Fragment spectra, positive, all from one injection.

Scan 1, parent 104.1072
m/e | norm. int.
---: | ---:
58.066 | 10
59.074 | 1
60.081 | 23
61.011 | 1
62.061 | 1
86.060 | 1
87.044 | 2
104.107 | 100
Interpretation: Best structure, with high confidence: Choline, C[N+](C)(C)CCO (C5H14NO, [M]+). Likely class: Organonitrogen compounds. Elutes at 46 s.
Assigned peaks: 104.107 = C5H14NO+ (precursor); 60.081 = C3H10N+ protonated trimethylamine; 58.066 = C3H8N+ dimethyliminium
Ranked candidates for C5H14NO [M]+: Choline, C[N+](C)(C)CCO: 0.93; none of these: 0.07

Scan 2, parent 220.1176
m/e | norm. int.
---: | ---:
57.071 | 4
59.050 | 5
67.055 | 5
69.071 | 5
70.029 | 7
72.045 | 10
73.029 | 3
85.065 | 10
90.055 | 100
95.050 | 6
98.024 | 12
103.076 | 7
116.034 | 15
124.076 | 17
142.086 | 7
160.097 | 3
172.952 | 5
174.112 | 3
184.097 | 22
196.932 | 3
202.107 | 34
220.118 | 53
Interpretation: Level 2: pantothenic acid | C9H17NO5 | [M+H]+ | CC(C)(CO)C(O)C(=O)NCCC(=O)O. Compound class: Organic oxygen compounds / Organooxygen compounds. Elutes at 50 s.
Assigned peaks: 220.118 = C9H18NO5+ (precursor); 202.107 = C9H16NO4+ loss of H2O; 184.097 = C9H14NO3+ loss of 2 H2O; 174.112 = C8H16NO3+ loss of CH2O2; 160.097 = C7H14NO3+ (*CNC(=O)C(O)C(C)(C)CO); 142.086 = C7H12NO2+ loss of C2H6O3; 124.076 = C7H10NO+ loss of C2H8O4; 116.034 = C4H6NO3+ (*C(=O)NCCC(=O)O); 103.076 = C5H11O2+ (*C(O)C(C)(C)CO); 98.024 = C4H4NO2+; 95.050 = C6H7O+; 90.055 = C3H8NO2+; 85.065 = C5H9O+; 73.029 = C3H5O2+; 72.045 = C3H6NO+; 70.029 = C3H4NO+; 69.071 = C5H9+; 67.055 = C5H7+; 59.050 = C3H7O+; 57.071 = C4H9+

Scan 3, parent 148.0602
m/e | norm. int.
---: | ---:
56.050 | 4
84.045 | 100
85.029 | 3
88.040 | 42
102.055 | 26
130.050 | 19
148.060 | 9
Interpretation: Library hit: glutamic acid; C5H9NO4; [M+H]+; NC(CCC(=O)O)C(=O)O. (Organic acids and derivatives > Carboxylic acids and derivatives). Elutes at 50 s.
Assigned peaks: 148.060 = C5H10NO4+ (precursor); 130.050 = C5H8NO3+ loss of H2O; 102.055 = C4H8NO2+ loss of CH2O2; 85.029 = C4H5O2+ loss of CH5NO2; 84.045 = C4H6NO+ loss of CH2O2 + H2O; 56.050 = C3H6N+ loss of C2H4O4

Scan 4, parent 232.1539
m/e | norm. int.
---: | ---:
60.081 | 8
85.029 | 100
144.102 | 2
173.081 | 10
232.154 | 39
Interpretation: [M]+ of CAR 4:0, C11H22NO4; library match, given at the level the spectrum supports. Belongs to acylcarnitine. Elutes at 50 s.
Assigned peaks: 232.154 = C11H22NO4+ (precursor); 173.081 = C8H13O4+ loss of C3H9N; 144.102 = C7H14NO2+ loss of C4H8O2; 85.029 = C4H5O2+; 60.081 = C3H10N+

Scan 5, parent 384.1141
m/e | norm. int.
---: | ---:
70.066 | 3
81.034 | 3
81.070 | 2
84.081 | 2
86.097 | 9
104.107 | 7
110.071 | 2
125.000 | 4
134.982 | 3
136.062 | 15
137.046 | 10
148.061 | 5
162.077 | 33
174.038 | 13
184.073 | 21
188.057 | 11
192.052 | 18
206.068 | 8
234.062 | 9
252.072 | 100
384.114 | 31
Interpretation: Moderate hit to S-N6-succinyladenosine, O=C(O)CC(Nc1ncnc2c1ncn2C1OC(CO)C(O)C1O)C(=O)O; C14H17N5O8 as [M+H]+. The formula is firmer than the structure. Compound class: Nucleosides, nucleotides, and analogues / Purine nucleosides. Elutes at 51 s.
Assigned peaks: 384.114 = C14H18N5O8+ (precursor); 206.068 = C8H8N5O2+

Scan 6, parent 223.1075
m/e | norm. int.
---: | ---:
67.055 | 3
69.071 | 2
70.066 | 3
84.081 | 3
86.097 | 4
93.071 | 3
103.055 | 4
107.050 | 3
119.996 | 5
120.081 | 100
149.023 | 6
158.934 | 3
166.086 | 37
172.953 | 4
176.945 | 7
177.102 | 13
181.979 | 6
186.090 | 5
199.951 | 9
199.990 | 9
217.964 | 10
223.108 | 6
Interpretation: [M+H]+ of C11H14N2O3. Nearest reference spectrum Glycyl-L-phenylalanine, NCC(=O)NC(Cc1ccccc1)C(=O)O; the fit is partial, so an isomer is as likely. Belongs to Organic acids and derivatives / Carboxylic acids and derivatives. Elutes at 51 s.
Assigned peaks: 223.108 = C11H15N2O3+ (precursor); 177.102 = C10H13N2O+ loss of CH2O2; 166.086 = C9H12NO2+ loss of C2H3NO; 120.081 = C8H10N+; 107.050 = C7H7O+; 103.055 = C8H7+; 93.071 = C7H9+; 86.097 = C5H12N+; 84.081 = C5H10N+; 70.066 = C4H8N+

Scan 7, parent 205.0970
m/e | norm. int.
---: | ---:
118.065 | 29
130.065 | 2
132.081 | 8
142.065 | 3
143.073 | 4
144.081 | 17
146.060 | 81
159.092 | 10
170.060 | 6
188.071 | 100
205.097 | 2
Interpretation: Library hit: Tryptophan; C11H12N2O2; [M+H]+; c12ccccc1[nH]cc2CC(N)C(=O)O. The isomer O=C(O)CNCc1c[nH]c2ccccc12 fits about as well. Compound class: Indoles and derivatives. Elutes at 52 s.
Assigned peaks: 205.097 = C11H13N2O2+ (precursor); 188.071 = C11H10NO2+ loss of NH3; 170.060 = C11H8NO+ loss of H2O + NH3; 159.092 = C10H11N2+ loss of CH2O2; 146.060 = C9H8NO+ loss of C2H5NO; 144.081 = C10H10N+ loss of CH3NO2; 142.065 = C10H8N+ loss of CH5NO2; 132.081 = C9H10N+ loss of C2H3NO2; 130.065 = C9H8N+ loss of C2H5NO2; 118.065 = C8H8N+ loss of C3H5NO2

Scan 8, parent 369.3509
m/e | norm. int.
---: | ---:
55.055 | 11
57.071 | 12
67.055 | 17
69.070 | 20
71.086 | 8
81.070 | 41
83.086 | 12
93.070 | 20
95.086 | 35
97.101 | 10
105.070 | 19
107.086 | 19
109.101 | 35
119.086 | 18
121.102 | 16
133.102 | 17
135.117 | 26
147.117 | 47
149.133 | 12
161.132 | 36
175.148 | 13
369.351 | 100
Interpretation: Formula only (level 4): ion C27H45+; adduct uncertain. Elutes at 56 s.
Assigned peaks: 369.351 = C27H45+ (precursor); 175.148 = C13H19+; 161.132 = C12H17+; 149.133 = C11H17+; 147.117 = C11H15+; 135.117 = C10H15+; 133.102 = C10H13+; 121.102 = C9H13+; 119.086 = C9H11+; 109.101 = C8H13+; 107.086 = C8H11+; 105.070 = C8H9+; 97.101 = C7H13+; 95.086 = C7H11+; 93.070 = C7H9+; 83.086 = C6H11+; 81.070 = C6H9+; 71.086 = C5H11+; 69.070 = C5H9+; 67.055 = C5H7+; 57.071 = C4H9+; 55.055 = C4H7+

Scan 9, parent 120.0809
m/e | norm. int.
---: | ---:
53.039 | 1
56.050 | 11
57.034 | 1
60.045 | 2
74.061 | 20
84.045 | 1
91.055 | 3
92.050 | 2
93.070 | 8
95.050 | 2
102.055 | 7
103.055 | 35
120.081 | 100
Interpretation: The ion is C8H10N+. Elutes at 57 s.
Assigned peaks: 120.081 = C8H10N+ (precursor); 103.055 = C8H7+ loss of NH3; 93.070 = C7H9+ loss of HCN; 92.050 = C6H6N+ loss of C2H4; 91.055 = C7H7+ loss of CH3N; 56.050 = C3H6N+ loss of C5H4

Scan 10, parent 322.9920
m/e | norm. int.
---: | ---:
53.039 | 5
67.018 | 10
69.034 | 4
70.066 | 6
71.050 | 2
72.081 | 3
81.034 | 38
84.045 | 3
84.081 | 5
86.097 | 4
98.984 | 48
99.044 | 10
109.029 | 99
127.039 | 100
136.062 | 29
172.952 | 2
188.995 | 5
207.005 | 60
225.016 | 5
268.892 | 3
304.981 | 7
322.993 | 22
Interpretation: The ion is C6H13O11P2+. Likely class: Organooxygen compounds. Elutes at 58 s.
Assigned peaks: 322.993 = C6H13O11P2+ (precursor); 225.016 = C6H10O7P+ loss of H3PO4; 127.039 = C6H7O3+; 109.029 = C6H5O2+; 99.044 = C5H7O2+; 98.984 = H4O4P+; 81.034 = C5H5O+; 69.034 = C4H5O+; 67.018 = C4H3O+; 53.039 = C4H5+
Ranked candidates for C6H14O12P2 [M+H-H2O]+: Fosfructose, O=P(O)(O)OCC1OC(O)(COP(=O)(O)O)C(O)C1O: 0.30; 1,6-di-O-phosphono-fructose, O=C(COP(=O)(O)O)C(O)C(O)C(O)COP(=O)(O)O: 0.07; none of these: 0.63

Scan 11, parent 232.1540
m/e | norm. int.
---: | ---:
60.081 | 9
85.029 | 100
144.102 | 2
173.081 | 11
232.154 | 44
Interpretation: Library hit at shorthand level: CAR 4:0 | C11H22NO4 | [M]+. The spectrum gives chain length, not branching or attachment site. Belongs to acylcarnitine. Elutes at 61 s.
Assigned peaks: 232.154 = C11H22NO4+ (precursor); 173.081 = C8H13O4+ loss of C3H9N; 144.102 = C7H14NO2+ loss of C4H8O2; 85.029 = C4H5O2+; 60.081 = C3H10N+

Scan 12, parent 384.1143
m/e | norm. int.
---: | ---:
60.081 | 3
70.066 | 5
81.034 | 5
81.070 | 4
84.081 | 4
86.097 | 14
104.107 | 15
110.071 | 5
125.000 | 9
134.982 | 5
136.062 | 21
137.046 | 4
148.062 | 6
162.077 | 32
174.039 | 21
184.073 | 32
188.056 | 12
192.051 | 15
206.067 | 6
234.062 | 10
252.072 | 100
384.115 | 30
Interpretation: Tentative: S-N6-succinyladenosine (C14H17N5O8, [M+H]+), O=C(O)CC(Nc1ncnc2c1ncn2C1OC(CO)C(O)C1O)C(=O)O, or a close isomer. Class: Purine nucleosides. Elutes at 62 s.
Assigned peaks: 384.115 = C14H18N5O8+ (precursor); 148.062 = C6H6N5+

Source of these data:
Sample origin: Golden Syrian hamster
MS platform: Q Exactive Plus
Material: spleen
Health: infected with Leishmania donovani
Treatment: antibiotics
Method: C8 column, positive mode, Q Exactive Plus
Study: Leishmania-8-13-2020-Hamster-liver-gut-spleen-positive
